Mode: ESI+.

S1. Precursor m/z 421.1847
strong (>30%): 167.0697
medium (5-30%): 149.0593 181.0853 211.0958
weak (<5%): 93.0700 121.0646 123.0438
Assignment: Ion formula C22H29O8+; adduct and structure open. Estimated probability 1.00. CE 27.5.
Fragment ions: m/z 123.0438 C7H7O2+; m/z 149.0593 C9H9O2+; m/z 167.0697 C9H11O3+; m/z 181.0853 C10H13O3+; m/z 211.0958 C11H15O4+

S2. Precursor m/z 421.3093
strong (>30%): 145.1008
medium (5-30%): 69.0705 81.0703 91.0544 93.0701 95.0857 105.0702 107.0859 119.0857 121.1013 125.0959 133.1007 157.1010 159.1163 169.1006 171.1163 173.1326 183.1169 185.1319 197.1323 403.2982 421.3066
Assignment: Ion formula C29H41O2+; adduct and structure open. Estimated probability 1.00. CE 27.5.
Fragment ions: m/z 69.0705 C5H9+; m/z 81.0703 C6H9+; m/z 91.0544 C7H7+; m/z 93.0701 C7H9+; m/z 95.0857 C7H11+; m/z 105.0702 C8H9+; m/z 107.0859 C8H11+; m/z 119.0857 C9H11+; m/z 121.1013 C9H13+; m/z 125.0959 C8H13O+; m/z 133.1007 C10H13+; m/z 145.1008 C11H13+; m/z 157.1010 C12H13+; m/z 159.1163 C12H15+; m/z 169.1006 C13H13+; m/z 171.1163 C13H15+; m/z 173.1326 C13H17+; m/z 183.1169 C14H15+; m/z 185.1319 C14H17+; m/z 197.1323 C15H17+; m/z 403.2982 C29H39O+; m/z 421.3066 C29H41O2+ precursor

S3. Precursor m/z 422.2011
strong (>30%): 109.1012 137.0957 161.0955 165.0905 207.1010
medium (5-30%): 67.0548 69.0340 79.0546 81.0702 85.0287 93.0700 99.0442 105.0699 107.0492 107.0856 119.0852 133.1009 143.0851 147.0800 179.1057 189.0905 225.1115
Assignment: C18H32NO10+; most likely C18H28O10 as [M+NH4]+. No structure assigned. Estimated probability 0.96. CE 27.5.
Structure candidates for C18H28O10 [M+NH4]+, most likely first: CC(=CC=CCC(C)C(O)CC(=O)O)C(=O)OC1OC(CO)C(O)C(O)C1O: 6%; CC(=CC=CCC(C)C(CC(=O)O)OC1OC(CO)C(O)C(O)C1O)C(=O)O: 4%; something else: 90%
Fragment ions: m/z 67.0548 C5H7+; m/z 69.0340 C4H5O+; m/z 79.0546 C6H7+; m/z 81.0702 C6H9+; m/z 85.0287 C4H5O2+; m/z 93.0700 C7H9+; m/z 99.0442 C5H7O2+; m/z 105.0699 C8H9+; m/z 107.0492 C7H7O+; m/z 107.0856 C8H11+; m/z 109.1012 C8H13+; m/z 119.0852 C9H11+; m/z 133.1009 C10H13+; m/z 137.0957 C9H13O+; m/z 143.0851 C11H11+; m/z 147.0800 C10H11O+; m/z 161.0955 C11H13O+; m/z 165.0905 C10H13O2+; m/z 179.1057 C11H15O2+; m/z 189.0905 C12H13O2+; m/z 207.1010 C12H15O3+; m/z 225.1115 C12H17O4+

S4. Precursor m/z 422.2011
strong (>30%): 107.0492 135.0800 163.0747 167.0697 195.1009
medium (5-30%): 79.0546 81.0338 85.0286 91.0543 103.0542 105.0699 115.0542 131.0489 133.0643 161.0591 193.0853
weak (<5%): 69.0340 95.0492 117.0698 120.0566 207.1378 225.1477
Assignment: Formula only (level 4): C18H28O10, [M+NH4]+. CE 27.5.
Fragment ions: m/z 69.0340 C4H5O+; m/z 79.0546 C6H7+; m/z 81.0338 C5H5O+; m/z 85.0286 C4H5O2+; m/z 91.0543 C7H7+; m/z 103.0542 C8H7+; m/z 105.0699 C8H9+; m/z 107.0492 C7H7O+; m/z 115.0542 C9H7+; m/z 117.0698 C9H9+; m/z 131.0489 C9H7O+; m/z 133.0643 C9H9O+; m/z 135.0800 C9H11O+; m/z 161.0591 C10H9O2+; m/z 163.0747 C10H11O2+; m/z 167.0697 C9H11O3+; m/z 193.0853 C11H13O3+; m/z 195.1009 C11H15O3+; m/z 207.1378 C13H19O2+; m/z 225.1477 C13H21O3+

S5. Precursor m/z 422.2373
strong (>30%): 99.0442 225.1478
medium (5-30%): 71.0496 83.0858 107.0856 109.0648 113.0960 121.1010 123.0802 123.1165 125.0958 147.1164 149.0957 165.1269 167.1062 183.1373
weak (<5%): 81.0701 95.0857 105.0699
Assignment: C19H36NO9+; most likely C19H32O9 as [M+NH4]+. No structure assigned. Estimated probability 0.99. CE 27.5.
Fragment ions: m/z 71.0496 C4H7O+; m/z 83.0858 C6H11+; m/z 95.0857 C7H11+; m/z 99.0442 C5H7O2+; m/z 107.0856 C8H11+; m/z 109.0648 C7H9O+; m/z 113.0960 C7H13O+; m/z 121.1010 C9H13+; m/z 123.0802 C8H11O+; m/z 123.1165 C9H15+; m/z 125.0958 C8H13O+; m/z 147.1164 C11H15+; m/z 149.0957 C10H13O+; m/z 165.1269 C11H17O+; m/z 167.1062 C10H15O2+; m/z 183.1373 C11H19O2+; m/z 225.1478 C13H21O3+

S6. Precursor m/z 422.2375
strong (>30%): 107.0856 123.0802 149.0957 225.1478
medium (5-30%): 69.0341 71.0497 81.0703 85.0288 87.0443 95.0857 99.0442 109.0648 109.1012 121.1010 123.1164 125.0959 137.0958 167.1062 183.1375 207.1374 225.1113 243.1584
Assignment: C19H36NO9+; most likely C19H32O9 as [M+NH4]+. No structure assigned. Estimated probability 0.98. CE 27.5.
Fragment ions: m/z 69.0341 C4H5O+; m/z 71.0497 C4H7O+; m/z 81.0703 C6H9+; m/z 85.0288 C4H5O2+; m/z 87.0443 C4H7O2+; m/z 95.0857 C7H11+; m/z 99.0442 C5H7O2+; m/z 107.0856 C8H11+; m/z 109.0648 C7H9O+; m/z 109.1012 C8H13+; m/z 121.1010 C9H13+; m/z 123.0802 C8H11O+; m/z 123.1164 C9H15+; m/z 125.0959 C8H13O+; m/z 137.0958 C9H13O+; m/z 149.0957 C10H13O+; m/z 167.1062 C10H15O2+; m/z 183.1375 C11H19O2+; m/z 207.1374 C13H19O2+; m/z 225.1113 C12H17O4+; m/z 225.1478 C13H21O3+; m/z 243.1584 C13H23O4+

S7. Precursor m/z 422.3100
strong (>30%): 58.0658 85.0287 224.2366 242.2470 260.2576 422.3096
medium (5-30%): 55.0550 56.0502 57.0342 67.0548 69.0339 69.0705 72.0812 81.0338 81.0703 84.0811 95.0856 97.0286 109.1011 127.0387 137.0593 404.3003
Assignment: Best ion formula, uncertain: C21H44NO7+. Estimated probability 0.61. CE 27.5.
Fragment ions: m/z 55.0550 C4H7+; m/z 56.0502 C3H6N+; m/z 57.0342 C3H5O+; m/z 58.0658 C3H8N+; m/z 67.0548 C5H7+; m/z 69.0339 C4H5O+; m/z 69.0705 C5H9+; m/z 72.0812 C4H10N+; m/z 81.0338 C5H5O+; m/z 81.0703 C6H9+; m/z 84.0811 C5H10N+; m/z 85.0287 C4H5O2+; m/z 95.0856 C7H11+; m/z 97.0286 C5H5O2+; m/z 109.1011 C8H13+; m/z 127.0387 C6H7O3+; m/z 137.0593 C8H9O2+; m/z 224.2366 C15H30N+; m/z 242.2470 C15H32NO+; m/z 260.2576 C15H34NO2+; m/z 404.3003 C21H42NO6+; m/z 422.3096 C21H44NO7+ precursor

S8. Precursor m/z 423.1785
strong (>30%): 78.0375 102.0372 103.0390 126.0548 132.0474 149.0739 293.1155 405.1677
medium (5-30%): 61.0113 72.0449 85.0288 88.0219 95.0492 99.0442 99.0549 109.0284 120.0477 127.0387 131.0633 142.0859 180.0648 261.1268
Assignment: C17H31N2O8S+; most likely C17H30N2O8S as [M+H]+. No structure assigned. Estimated probability 0.97. CE 27.5.
Structure candidates for C17H30N2O8S [M+H]+, most likely first: CC(C)(CO)C(O)C(=O)NCCC(=O)NCCSC(=O)CC(O)CCC(=O)O: 11%; CC(O)(CC(=O)O)CC(=O)SCCNC(=O)CCNC(=O)C(O)C(C)(C)CO (in silico): 5%; something else: 84%
Fragment ions: m/z 61.0113 C2H5S+; m/z 72.0449 C3H6NO+; m/z 78.0375 C2H8NS+; m/z 85.0288 C4H5O2+; m/z 88.0219 C3H6NS+; m/z 95.0492 C6H7O+; m/z 99.0442 C5H7O2+; m/z 99.0549 C4H7N2O+; m/z 102.0372 C4H8NS+; m/z 103.0390 C4H7O3+; m/z 109.0284 C6H5O2+; m/z 120.0477 C4H10NOS+; m/z 126.0548 C6H8NO2+; m/z 127.0387 C6H7O3+; m/z 131.0633 C5H11N2S+; m/z 132.0474 C5H10NOS+; m/z 142.0859 C7H12NO2+; m/z 149.0739 C5H13N2OS+; m/z 180.0648 C9H10NO3+; m/z 261.1268 C11H21N2O3S+; m/z 293.1155 C11H21N2O5S+; m/z 405.1677 C17H29N2O7S+

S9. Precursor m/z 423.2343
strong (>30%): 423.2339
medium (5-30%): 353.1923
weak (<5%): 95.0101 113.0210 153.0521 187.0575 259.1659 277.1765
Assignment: Ion formula C21H36NaO7+; adduct and structure open. Estimated probability 0.96. CE 27.5.
Structure candidates for C21H36O7 [M+Na]+, most likely first: CC1OC(OC(C)(C)C2CCC3(C)C(O)CC(=O)C(C)C3C2)C(O)C(O)C1O: 20%; C=C1C(OO)CCC(C)C12CCC(C(C)(C)OC1OC(C)C(O)C(O)C1O)C2: 9%; something else: 71%
Fragment ions: m/z 95.0101 C3H4NaO2+; m/z 113.0210 C3H6NaO3+; m/z 153.0521 C6H10NaO3+; m/z 187.0575 C6H12NaO5+; m/z 259.1659 C15H24NaO2+; m/z 277.1765 C15H26NaO3+; m/z 353.1923 C17H30NaO6+; m/z 423.2339 C21H36NaO7+ precursor

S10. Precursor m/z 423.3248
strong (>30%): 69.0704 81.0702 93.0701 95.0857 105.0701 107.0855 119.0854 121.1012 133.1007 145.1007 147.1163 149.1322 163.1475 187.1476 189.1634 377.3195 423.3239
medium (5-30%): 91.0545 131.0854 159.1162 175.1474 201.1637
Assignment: Ion formula C29H43O2+; adduct and structure open. Estimated probability 1.00. CE 27.5.
Fragment ions: m/z 69.0704 C5H9+; m/z 81.0702 C6H9+; m/z 91.0545 C7H7+; m/z 93.0701 C7H9+; m/z 95.0857 C7H11+; m/z 105.0701 C8H9+; m/z 107.0855 C8H11+; m/z 119.0854 C9H11+; m/z 121.1012 C9H13+; m/z 131.0854 C10H11+; m/z 133.1007 C10H13+; m/z 145.1007 C11H13+; m/z 147.1163 C11H15+; m/z 149.1322 C11H17+; m/z 159.1162 C12H15+; m/z 163.1475 C12H19+; m/z 175.1474 C13H19+; m/z 187.1476 C14H19+; m/z 189.1634 C14H21+; m/z 201.1637 C15H21+; m/z 377.3195 C28H41+; m/z 423.3239 C29H43O2+ precursor

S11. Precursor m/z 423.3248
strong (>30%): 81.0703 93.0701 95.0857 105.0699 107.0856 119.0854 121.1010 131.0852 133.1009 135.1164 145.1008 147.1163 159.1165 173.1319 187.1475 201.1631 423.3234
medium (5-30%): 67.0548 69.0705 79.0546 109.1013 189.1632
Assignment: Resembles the [M+H-H2O]+ spectrum of enoxolone (CC1(C(=O)O)CCC2(C)CCC3(C)C(=CC(=O)C4C5(C)CCC(O)C(C)(C)C5CCC43C)C2C1, m/z 453.3363); the precursor differs by -CH2O. That gives C29H43O2+. The formula is firmer than the structure. CE 27.5.
Fragment ions: m/z 67.0548 C5H7+; m/z 69.0705 C5H9+; m/z 79.0546 C6H7+; m/z 81.0703 C6H9+; m/z 93.0701 C7H9+; m/z 95.0857 C7H11+; m/z 105.0699 C8H9+; m/z 107.0856 C8H11+; m/z 109.1013 C8H13+; m/z 119.0854 C9H11+; m/z 121.1010 C9H13+; m/z 131.0852 C10H11+; m/z 133.1009 C10H13+; m/z 135.1164 C10H15+; m/z 145.1008 C11H13+; m/z 147.1163 C11H15+; m/z 159.1165 C12H15+; m/z 173.1319 C13H17+; m/z 187.1475 C14H19+; m/z 189.1632 C14H21+; m/z 201.1631 C15H21+; m/z 423.3234 C29H43O2+ precursor

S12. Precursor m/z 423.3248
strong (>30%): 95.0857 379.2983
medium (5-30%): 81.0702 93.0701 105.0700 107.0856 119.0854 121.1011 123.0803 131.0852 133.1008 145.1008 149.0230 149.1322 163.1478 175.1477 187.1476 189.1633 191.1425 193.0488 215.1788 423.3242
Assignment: Best ion formula, uncertain: C29H43O2+. Estimated probability 0.85. CE 27.5.
Fragment ions: m/z 81.0702 C6H9+; m/z 93.0701 C7H9+; m/z 95.0857 C7H11+; m/z 105.0700 C8H9+; m/z 107.0856 C8H11+; m/z 119.0854 C9H11+; m/z 121.1011 C9H13+; m/z 123.0803 C8H11O+; m/z 131.0852 C10H11+; m/z 133.1008 C10H13+; m/z 145.1008 C11H13+; m/z 149.1322 C11H17+; m/z 163.1478 C12H19+; m/z 175.1477 C13H19+; m/z 187.1476 C14H19+; m/z 189.1633 C14H21+; m/z 191.1425 C13H19O+; m/z 215.1788 C16H23+; m/z 379.2983 C27H39O+; m/z 423.3242 C29H43O2+ precursor

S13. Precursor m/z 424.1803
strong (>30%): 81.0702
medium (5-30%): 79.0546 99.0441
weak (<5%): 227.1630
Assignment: C17H30NO11+ fits the precursor and fragments; [M+NH4]+ of C17H26O11. Structure not assigned. CE 27.5.
Fragment ions: m/z 79.0546 C6H7+; m/z 81.0702 C6H9+; m/z 99.0441 C5H7O2+; m/z 227.1630 C13H23O3+

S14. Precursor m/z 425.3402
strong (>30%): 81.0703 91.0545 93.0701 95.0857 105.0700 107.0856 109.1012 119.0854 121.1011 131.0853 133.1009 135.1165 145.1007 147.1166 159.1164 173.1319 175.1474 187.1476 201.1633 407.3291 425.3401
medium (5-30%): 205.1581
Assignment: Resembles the [M+H-H2O]+ spectrum of Asiatic Acid (CC1CCC2(C(=O)O)CCC3(C)C(=CCC4C5(C)CC(O)C(O)C(C)(CO)C5CCC43C)C2C1C, m/z 471.3469); the precursor differs by -CH2O2. That gives C29H45O2+. The link is tentative. CE 27.5.
Fragment ions: m/z 81.0703 C6H9+; m/z 91.0545 C7H7+; m/z 93.0701 C7H9+; m/z 95.0857 C7H11+; m/z 105.0700 C8H9+; m/z 107.0856 C8H11+; m/z 109.1012 C8H13+; m/z 119.0854 C9H11+; m/z 121.1011 C9H13+; m/z 131.0853 C10H11+; m/z 133.1009 C10H13+; m/z 135.1165 C10H15+; m/z 145.1007 C11H13+; m/z 147.1166 C11H15+; m/z 159.1164 C12H15+; m/z 173.1319 C13H17+; m/z 175.1474 C13H19+; m/z 187.1476 C14H19+; m/z 201.1633 C15H21+; m/z 205.1581 C14H21O+; m/z 407.3291 C29H43O+; m/z 425.3401 C29H45O2+ precursor

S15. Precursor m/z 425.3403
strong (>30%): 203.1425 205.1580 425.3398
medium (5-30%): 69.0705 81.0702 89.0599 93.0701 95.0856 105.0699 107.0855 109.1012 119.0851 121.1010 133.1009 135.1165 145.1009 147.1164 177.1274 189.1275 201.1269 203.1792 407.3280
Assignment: C29H45O2+; most likely C29H44O2 as [M+H]+. No structure assigned. Estimated probability 0.83. CE 27.5.
Fragment ions: m/z 69.0705 C5H9+; m/z 81.0702 C6H9+; m/z 93.0701 C7H9+; m/z 95.0856 C7H11+; m/z 105.0699 C8H9+; m/z 107.0855 C8H11+; m/z 109.1012 C8H13+; m/z 119.0851 C9H11+; m/z 121.1010 C9H13+; m/z 133.1009 C10H13+; m/z 135.1165 C10H15+; m/z 145.1009 C11H13+; m/z 147.1164 C11H15+; m/z 177.1274 C12H17O+; m/z 189.1275 C13H17O+; m/z 201.1269 C14H17O+; m/z 203.1425 C14H19O+; m/z 203.1792 C15H23+; m/z 205.1580 C14H21O+; m/z 425.3398 C29H45O2+ precursor

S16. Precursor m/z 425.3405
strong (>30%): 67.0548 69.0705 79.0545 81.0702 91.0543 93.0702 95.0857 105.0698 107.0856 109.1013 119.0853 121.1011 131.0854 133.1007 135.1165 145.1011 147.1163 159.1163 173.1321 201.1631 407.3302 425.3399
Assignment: Ion formula C29H45O2+; adduct and structure open. Estimated probability 1.00. CE 27.5.
Fragment ions: m/z 67.0548 C5H7+; m/z 69.0705 C5H9+; m/z 79.0545 C6H7+; m/z 81.0702 C6H9+; m/z 91.0543 C7H7+; m/z 93.0702 C7H9+; m/z 95.0857 C7H11+; m/z 105.0698 C8H9+; m/z 107.0856 C8H11+; m/z 109.1013 C8H13+; m/z 119.0853 C9H11+; m/z 121.1011 C9H13+; m/z 131.0854 C10H11+; m/z 133.1007 C10H13+; m/z 135.1165 C10H15+; m/z 145.1011 C11H13+; m/z 147.1163 C11H15+; m/z 159.1163 C12H15+; m/z 173.1321 C13H17+; m/z 201.1631 C15H21+; m/z 407.3302 C29H43O+; m/z 425.3399 C29H45O2+ precursor

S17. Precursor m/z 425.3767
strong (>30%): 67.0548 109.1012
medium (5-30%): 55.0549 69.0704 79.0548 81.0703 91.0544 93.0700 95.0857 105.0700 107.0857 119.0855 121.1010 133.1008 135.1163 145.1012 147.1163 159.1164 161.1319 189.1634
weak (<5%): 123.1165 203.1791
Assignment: Ion formula C30H49O+; adduct and structure open. Estimated probability 1.00. CE 27.5.
Fragment ions: m/z 55.0549 C4H7+; m/z 67.0548 C5H7+; m/z 69.0704 C5H9+; m/z 79.0548 C6H7+; m/z 81.0703 C6H9+; m/z 91.0544 C7H7+; m/z 93.0700 C7H9+; m/z 95.0857 C7H11+; m/z 105.0700 C8H9+; m/z 107.0857 C8H11+; m/z 109.1012 C8H13+; m/z 119.0855 C9H11+; m/z 121.1010 C9H13+; m/z 123.1165 C9H15+; m/z 133.1008 C10H13+; m/z 135.1163 C10H15+; m/z 145.1012 C11H13+; m/z 147.1163 C11H15+; m/z 159.1164 C12H15+; m/z 161.1319 C12H17+; m/z 189.1634 C14H21+; m/z 203.1791 C15H23+

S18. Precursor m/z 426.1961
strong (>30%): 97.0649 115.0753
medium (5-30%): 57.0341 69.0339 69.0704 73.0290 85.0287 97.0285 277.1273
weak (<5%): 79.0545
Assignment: C17H32NO11+; most likely C17H28O11 as [M+NH4]+. No structure assigned. Estimated probability 0.90. CE 27.5.
Structure candidates for C17H28O11 [M+NH4]+, most likely first: C=C(C)CCC(=O)OC1OC(COC2OCC(O)C(O)C2O)C(O)C(O)C1O: 20%; CCCC=CC(=O)OC1OC(COC2OCC(O)C(O)C2O)C(O)C(O)C1O (in silico): 3%; something else: 77%
Fragment ions: m/z 57.0341 C3H5O+; m/z 69.0339 C4H5O+; m/z 69.0704 C5H9+; m/z 73.0290 C3H5O2+; m/z 79.0545 C6H7+; m/z 85.0287 C4H5O2+; m/z 97.0285 C5H5O2+; m/z 97.0649 C6H9O+; m/z 115.0753 C6H11O2+; m/z 277.1273 C12H21O7+

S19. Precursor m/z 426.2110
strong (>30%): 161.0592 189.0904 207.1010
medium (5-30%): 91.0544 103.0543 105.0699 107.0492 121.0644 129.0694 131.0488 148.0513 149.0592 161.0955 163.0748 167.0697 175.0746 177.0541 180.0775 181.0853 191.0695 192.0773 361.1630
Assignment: C21H32NO8+; most likely C21H28O8 as [M+NH4]+. No structure assigned. Estimated probability 0.99. CE 27.5.
Fragment ions: m/z 91.0544 C7H7+; m/z 103.0543 C8H7+; m/z 105.0699 C8H9+; m/z 107.0492 C7H7O+; m/z 121.0644 C8H9O+; m/z 129.0694 C10H9+; m/z 131.0488 C9H7O+; m/z 149.0592 C9H9O2+; m/z 161.0592 C10H9O2+; m/z 161.0955 C11H13O+; m/z 163.0748 C10H11O2+; m/z 167.0697 C9H11O3+; m/z 175.0746 C11H11O2+; m/z 177.0541 C10H9O3+; m/z 180.0775 C10H12O3+•; m/z 181.0853 C10H13O3+; m/z 189.0904 C12H13O2+; m/z 191.0695 C11H11O3+; m/z 192.0773 C11H12O3+•; m/z 207.1010 C12H15O3+; m/z 361.1630 C20H25O6+

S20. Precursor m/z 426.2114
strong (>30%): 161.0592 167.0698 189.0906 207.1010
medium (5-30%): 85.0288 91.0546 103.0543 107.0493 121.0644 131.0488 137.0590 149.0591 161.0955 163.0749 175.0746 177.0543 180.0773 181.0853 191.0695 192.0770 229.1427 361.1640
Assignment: C21H32NO8+; most likely C21H28O8 as [M+NH4]+. No structure assigned. Estimated probability 0.99. CE 27.5.
Fragment ions: m/z 85.0288 C4H5O2+; m/z 91.0546 C7H7+; m/z 103.0543 C8H7+; m/z 107.0493 C7H7O+; m/z 121.0644 C8H9O+; m/z 131.0488 C9H7O+; m/z 137.0590 C8H9O2+; m/z 149.0591 C9H9O2+; m/z 161.0592 C10H9O2+; m/z 161.0955 C11H13O+; m/z 163.0749 C10H11O2+; m/z 167.0698 C9H11O3+; m/z 175.0746 C11H11O2+; m/z 177.0543 C10H9O3+; m/z 181.0853 C10H13O3+; m/z 189.0906 C12H13O2+; m/z 191.0695 C11H11O3+; m/z 207.1010 C12H15O3+; m/z 229.1427 C12H21O4+; m/z 361.1640 C20H25O6+

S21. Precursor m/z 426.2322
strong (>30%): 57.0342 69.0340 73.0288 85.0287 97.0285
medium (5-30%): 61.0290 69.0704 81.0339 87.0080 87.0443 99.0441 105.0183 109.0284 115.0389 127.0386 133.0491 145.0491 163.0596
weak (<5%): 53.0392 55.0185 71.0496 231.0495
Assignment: Level 3: related to the [M+NH4]+ ion of 2-octoxy-6-[[(2S,3R,4S,5R)-3,4,5-trihydroxyoxan-2-yl]oxymethyl]oxane-3,4,5-triol, CCCCCCCCOC1OC(COC2OCC(O)C(O)C2O)C(O)C(O)C1O, with -CH4 (-16.0313 Da). That gives C18H32O10 ([M+NH4]+). Treat the relationship as a lead only. CE 27.5.
Fragment ions: m/z 53.0392 C4H5+; m/z 55.0185 C3H3O+; m/z 57.0342 C3H5O+; m/z 61.0290 C2H5O2+; m/z 69.0340 C4H5O+; m/z 71.0496 C4H7O+; m/z 73.0288 C3H5O2+; m/z 81.0339 C5H5O+; m/z 85.0287 C4H5O2+; m/z 87.0080 C3H3O3+; m/z 87.0443 C4H7O2+; m/z 97.0285 C5H5O2+; m/z 99.0441 C5H7O2+; m/z 109.0284 C6H5O2+; m/z 115.0389 C5H7O3+; m/z 127.0386 C6H7O3+; m/z 133.0491 C5H9O4+; m/z 145.0491 C6H9O4+; m/z 163.0596 C6H11O5+; m/z 231.0495 C9H11O7+

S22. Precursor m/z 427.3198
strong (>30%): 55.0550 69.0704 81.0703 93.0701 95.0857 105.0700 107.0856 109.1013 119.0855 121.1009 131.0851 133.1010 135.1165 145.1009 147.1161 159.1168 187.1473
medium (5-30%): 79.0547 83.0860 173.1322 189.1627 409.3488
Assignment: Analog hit: enoxolone | CC1(C(=O)O)CCC2(C)CCC3(C)C(=CC(=O)C4C5(C)CCC(O)C(C)(C)C5CCC43C)C2C1 | [M+H-H2O]+ | delta -26.0157 | -C2H2. Ion formula C28H43O3+. The scaffold is a hypothesis. CE 27.5.
Fragment ions: m/z 55.0550 C4H7+; m/z 69.0704 C5H9+; m/z 79.0547 C6H7+; m/z 81.0703 C6H9+; m/z 83.0860 C6H11+; m/z 93.0701 C7H9+; m/z 95.0857 C7H11+; m/z 105.0700 C8H9+; m/z 107.0856 C8H11+; m/z 109.1013 C8H13+; m/z 119.0855 C9H11+; m/z 121.1009 C9H13+; m/z 131.0851 C10H11+; m/z 133.1010 C10H13+; m/z 135.1165 C10H15+; m/z 145.1009 C11H13+; m/z 147.1161 C11H15+; m/z 159.1168 C12H15+; m/z 173.1322 C13H17+; m/z 187.1473 C14H19+; m/z 189.1627 C14H21+

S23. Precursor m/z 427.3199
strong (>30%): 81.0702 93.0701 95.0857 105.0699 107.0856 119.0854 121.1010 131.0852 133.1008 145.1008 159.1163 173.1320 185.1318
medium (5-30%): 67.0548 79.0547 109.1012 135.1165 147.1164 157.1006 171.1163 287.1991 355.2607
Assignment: Ion formula C28H43O3+; adduct and structure open. Estimated probability 1.00. CE 27.5.
Fragment ions: m/z 67.0548 C5H7+; m/z 79.0547 C6H7+; m/z 81.0702 C6H9+; m/z 93.0701 C7H9+; m/z 95.0857 C7H11+; m/z 105.0699 C8H9+; m/z 107.0856 C8H11+; m/z 109.1012 C8H13+; m/z 119.0854 C9H11+; m/z 121.1010 C9H13+; m/z 131.0852 C10H11+; m/z 133.1008 C10H13+; m/z 135.1165 C10H15+; m/z 145.1008 C11H13+; m/z 147.1164 C11H15+; m/z 157.1006 C12H13+; m/z 159.1163 C12H15+; m/z 171.1163 C13H15+; m/z 173.1320 C13H17+; m/z 185.1318 C14H17+

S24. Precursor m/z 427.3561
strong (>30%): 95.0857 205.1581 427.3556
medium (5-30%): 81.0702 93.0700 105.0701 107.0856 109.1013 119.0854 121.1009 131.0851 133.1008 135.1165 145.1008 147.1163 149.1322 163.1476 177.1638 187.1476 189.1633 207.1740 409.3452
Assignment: Level 3: related to the [M+H]+ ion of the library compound, CC(=CCCC(C)C1CCC2(C)C3=CCC4C(C)(C)C(=O)CCC4(C)C3CCC12C)C(=O)O, with -CO (-27.9949 Da). Likely C29H46O2, observed as [M+H]+. The link is tentative. CE 27.5.
Fragment ions: m/z 81.0702 C6H9+; m/z 93.0700 C7H9+; m/z 95.0857 C7H11+; m/z 105.0701 C8H9+; m/z 107.0856 C8H11+; m/z 109.1013 C8H13+; m/z 119.0854 C9H11+; m/z 121.1009 C9H13+; m/z 131.0851 C10H11+; m/z 133.1008 C10H13+; m/z 135.1165 C10H15+; m/z 145.1008 C11H13+; m/z 147.1163 C11H15+; m/z 149.1322 C11H17+; m/z 163.1476 C12H19+; m/z 177.1638 C13H21+; m/z 187.1476 C14H19+; m/z 189.1633 C14H21+; m/z 205.1581 C14H21O+; m/z 207.1740 C14H23O+; m/z 409.3452 C29H45O+; m/z 427.3556 C29H47O2+ precursor

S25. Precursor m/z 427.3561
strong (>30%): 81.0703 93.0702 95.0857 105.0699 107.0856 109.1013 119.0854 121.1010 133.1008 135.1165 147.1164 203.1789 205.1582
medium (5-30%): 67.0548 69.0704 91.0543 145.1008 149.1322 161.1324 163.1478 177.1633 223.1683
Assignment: Ion formula C29H47O2+; adduct and structure open. Estimated probability 0.97. CE 27.5.
Fragment ions: m/z 67.0548 C5H7+; m/z 69.0704 C5H9+; m/z 81.0703 C6H9+; m/z 91.0543 C7H7+; m/z 93.0702 C7H9+; m/z 95.0857 C7H11+; m/z 105.0699 C8H9+; m/z 107.0856 C8H11+; m/z 109.1013 C8H13+; m/z 119.0854 C9H11+; m/z 121.1010 C9H13+; m/z 133.1008 C10H13+; m/z 135.1165 C10H15+; m/z 145.1008 C11H13+; m/z 147.1164 C11H15+; m/z 149.1322 C11H17+; m/z 161.1324 C12H17+; m/z 163.1478 C12H19+; m/z 177.1633 C13H21+; m/z 203.1789 C15H23+; m/z 205.1582 C14H21O+; m/z 223.1683 C14H23O2+

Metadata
Species named by the depositors: Nerium oleander
Mass spectrometer: Q Exactive
Study: Reference metabolome of Nerium oleander, several tissues, redundant spectra removed
